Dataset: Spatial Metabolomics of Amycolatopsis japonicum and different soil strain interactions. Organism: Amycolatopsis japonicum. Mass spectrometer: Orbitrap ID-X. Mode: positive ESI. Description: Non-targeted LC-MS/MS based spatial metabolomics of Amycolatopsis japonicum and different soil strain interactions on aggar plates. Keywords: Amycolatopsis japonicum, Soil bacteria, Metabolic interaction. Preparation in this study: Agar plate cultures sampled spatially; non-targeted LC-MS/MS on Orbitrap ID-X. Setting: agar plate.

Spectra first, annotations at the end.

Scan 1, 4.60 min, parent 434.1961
{69.0095, 5%; 70.0650, 13% C4H8N+; 84.0441, 8% C4H6NO+; 86.0963, 34% C5H12N+; 104.0527, 33% C4H10NS+; 123.0134, 5%; 128.1071, 9% C7H14NO+; 130.0496, 14% C5H8NO3+; 133.0318, 44% C5H9O2S+; 150.0584, 100% C5H12NO2S+; 216.0690, 13% C9H14NO3S+; 262.0748, 10% C10H16NO5S+; 279.1020, 37%; 325.0927, 6%}
Scan 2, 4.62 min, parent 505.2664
{70.0650, 68% C4H8N+; 86.0964, 5% C5H12N+; 94.9433, 3%; 99.0115, 4%; 120.0807, 4%; 201.0688, 3%; 215.1396, 13% C10H19N2O3+; 252.7908, 3%; 259.0548, 3%; 263.1395, 100% C14H19N2O3+; 263.1698, 7%; 494.9633, 4%}
Scan 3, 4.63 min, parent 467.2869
{68.0100, 3%; 70.0649, 34% C4H8N+; 86.0962, 24% C5H12N+; 116.0703, 9% C5H10NO2+; 122.0710, 9% C6H8N3+; 207.0879, 18% C9H11N4O2+; 213.1238, 100% C10H17N2O3+; 232.9822, 4%; 259.2075, 4%; 292.1797, 10%; 297.0674, 4%; 320.1743, 12%}

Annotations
1 (434.1961): Likely formula C18H31N3O7S ([M+H]+, ion C18H32N3O7S+). Class: Carboxylic acids and derivatives. Confidence 0.99.
2 (505.2664): Likely formula C25H36N4O7 ([M+H]+, ion C25H37N4O7+).
3 (467.2869): Likely formula C23H38N4O6 ([M+H]+, ion C23H39N4O6+). Class: Polypeptides. Confidence 0.95.
